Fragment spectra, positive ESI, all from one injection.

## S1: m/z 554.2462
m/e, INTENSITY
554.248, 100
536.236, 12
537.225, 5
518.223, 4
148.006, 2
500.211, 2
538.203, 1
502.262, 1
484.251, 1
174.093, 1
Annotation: Fragment formulas: 537.225 C28H28F3N6O2+, 536.236 C28H29F3N7O+, 174.093 C8H13FNO2+. Ion C28H31F3N7O2+; neutral C28H30F3N7O2, RDBE 16; structure open. RT 259 s.

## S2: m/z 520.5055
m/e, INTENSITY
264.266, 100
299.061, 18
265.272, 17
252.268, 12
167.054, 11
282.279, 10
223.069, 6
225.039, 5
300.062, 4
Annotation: Fragment formulas: 282.279 C18H36NO+, 264.266 C18H34N+, 252.268 C17H34N+. [M+H-H2O]+ of Cer 18:1;O2/16:0, C34H67NO3 (rule-based lipid annotation). Double-bond positions are not determined. RT 562 s.

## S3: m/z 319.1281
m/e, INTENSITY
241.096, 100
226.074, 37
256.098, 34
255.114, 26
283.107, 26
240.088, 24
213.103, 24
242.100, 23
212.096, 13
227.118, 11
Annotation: Main product ions: 283.107 C16H15N2O3+, 256.098 C15H14NO3+, 255.114 C15H15N2O2+, 241.096 C14H13N2O2+. Likely formula C16H18N2O5 ([M+H]+, ion C16H19N2O5+). RT 199 s.
Candidates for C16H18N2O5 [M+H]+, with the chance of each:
  0.10 C=CC1=C(C)C(O)(C=C2NC(=O)C(CCC(=O)O)=C2C)NC1=O
  0.08 C=CC1=C(C)C(=O)NC1(O)C=C1NC(=O)C(CCC(=O)O)=C1C
  0.05 C=CC1=C(C)C(=O)NC1=CC1(O)NC(=O)C(CCC(=O)O)=C1C
  0.77 something else

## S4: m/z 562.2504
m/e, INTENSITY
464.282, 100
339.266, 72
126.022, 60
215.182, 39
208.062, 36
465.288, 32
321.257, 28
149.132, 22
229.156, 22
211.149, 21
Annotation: Fragment formulas: 464.282 C26H42NO4S+, 339.266 C24H35O+. Ion formula C26H44NO8S2+; adduct and structure open. Likely class: Steroids and steroid derivatives. RT 237 s.

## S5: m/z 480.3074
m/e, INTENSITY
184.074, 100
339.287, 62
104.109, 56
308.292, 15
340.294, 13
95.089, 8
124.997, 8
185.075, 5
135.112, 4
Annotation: Peaks explained: 339.287 C21H39O3+, 308.292 C20H38NO+. Ion formula C23H47NO7P+; adduct and structure open. Likely class: Glycerophospholipids. RT 360 s.

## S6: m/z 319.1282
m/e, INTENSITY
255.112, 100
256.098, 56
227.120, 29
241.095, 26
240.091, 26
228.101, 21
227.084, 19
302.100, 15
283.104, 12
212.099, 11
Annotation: Assigned ions: 256.098 C15H14NO3+, 255.112 C15H15N2O2+, 241.095 C14H13N2O2+. Likely formula C16H18N2O5 ([M+H]+, ion C16H19N2O5+). RT 205 s.

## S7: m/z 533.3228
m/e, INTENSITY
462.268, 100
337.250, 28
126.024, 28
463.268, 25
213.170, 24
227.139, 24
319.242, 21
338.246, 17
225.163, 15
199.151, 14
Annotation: [M+NH4]+ of C26H45NO7S: Taurocholic acid, CC(CCC(=O)NCCS(=O)(=O)O)C1CCC2C3C(O)CC4CC(O)CCC4(C)C3CC(O)C12C, or an isomer much like it. Likely class: Steroids and steroid derivatives. RT 273 s.
Candidates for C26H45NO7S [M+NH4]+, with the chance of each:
  0.48 Taurocholic acid, CC(CCC(=O)NCCS(=O)(=O)O)C1CCC2C3C(O)CC4CC(O)CCC4(C)C3CC(O)C12C
  0.11 CC(CCC(=O)NCCS(=O)(=O)O)C1CCC2C3(O)CCC4CC(O)CCC4(C)C3CC(O)C12C
  0.08 CC1CC(O)CC2CC(O)C3C(CC(O)C4(C)C(C(C)CCC(=O)NCCS(=O)(=O)O)CCC34)C12
  0.06 CC(CC(=O)NCCS(=O)(=O)O)CC1CCC2C3C(O)CC4CC(O)CCC4(C)C3CC(O)C12C
  0.04 CC(CCC(=O)NCCS(=O)(=O)O)C1CCC2C3CC(O)C4CC(O)CCC4(C)C3CC(O)C12C
  0.23 something else

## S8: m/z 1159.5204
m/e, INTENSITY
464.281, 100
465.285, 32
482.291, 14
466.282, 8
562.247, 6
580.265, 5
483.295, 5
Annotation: C26H45NO9S2, [2M+H]+: O=S(=O)(O)OC1CCC2(C)C(CCC3C2CC(O)C2(C)C(C(C)CCC(=O)NCCS(=O)(=O)O)CCC32)C1 or an isomer (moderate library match). RT 242 s.

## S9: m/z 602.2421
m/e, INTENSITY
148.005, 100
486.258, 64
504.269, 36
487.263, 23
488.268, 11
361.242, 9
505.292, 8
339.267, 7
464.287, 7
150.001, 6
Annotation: [M+Na]+ of C26H45NO9S2; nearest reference CC(CCC(=O)NCCS(=O)(=O)O)C1CCC2C3CCC4CC(OS(=O)(=O)O)CCC4(C)C3CC(O)C12C, or a close isomer. Could also be CC(CCC(=O)NCCS(=O)(=O)O)C1CCC2C3C(O)CC4CC(OS(=O)(=O)O)CCC4(C)C3CCC12C. RT 242 s.

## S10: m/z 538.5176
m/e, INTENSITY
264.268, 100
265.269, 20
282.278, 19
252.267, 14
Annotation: Fragment formulas: 282.278 C18H36NO+, 264.268 C18H34N+. Lipid: Cer 18:1;O2/16:0 (C34H67NO3, [M+H]+). Double-bond positions are not determined. RT 563 s.

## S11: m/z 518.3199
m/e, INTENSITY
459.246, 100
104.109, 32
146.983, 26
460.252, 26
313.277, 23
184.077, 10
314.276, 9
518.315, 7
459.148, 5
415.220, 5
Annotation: Fragment formulas: 459.246 C21H41NaO7P+, 415.220 C19H37NaO6P+, 184.077 C12H10NO+, 146.983 C2H5NaO4P+. Lipid LPC 16:0 (C24H50NO7P, [M+Na]+); chains and positions are not fixed. RT 354 s.

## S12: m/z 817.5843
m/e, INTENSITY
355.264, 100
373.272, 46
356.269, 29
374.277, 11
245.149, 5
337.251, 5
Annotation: Ion formula C48H81O10+; adduct and structure open. RT 299 s.
Candidates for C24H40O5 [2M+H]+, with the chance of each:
  0.30 cholic acid, CC(CCC(=O)O)C1CCC2C3C(O)CC4CC(O)CCC4(C)C3CC(O)C12C
  0.70 something else

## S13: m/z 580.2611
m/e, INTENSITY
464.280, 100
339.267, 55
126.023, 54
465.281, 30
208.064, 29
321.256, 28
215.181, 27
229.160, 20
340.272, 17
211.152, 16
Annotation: Assigned ions: 339.267 C24H35O+, 321.256 C24H33+, 215.181 C13H27S+, 208.064 C7H14NO4S+. Level 2: C26H45NO9S2 | [M+H]+ | CC(CCC(=O)NCCS(=O)(=O)O)C1CCC2C3CCC4CC(OS(=O)(=O)O)CCC4(C)C3CC(O)C12C Could also be CC(CCC(=O)NCCS(=O)(=O)O)C1CCC2C3C(O)CC4CC(OS(=O)(=O)O)CCC4(C)C3CCC12C. RT 237 s.

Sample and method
Source given for the study: animalia
Instrument: maXis
Preparation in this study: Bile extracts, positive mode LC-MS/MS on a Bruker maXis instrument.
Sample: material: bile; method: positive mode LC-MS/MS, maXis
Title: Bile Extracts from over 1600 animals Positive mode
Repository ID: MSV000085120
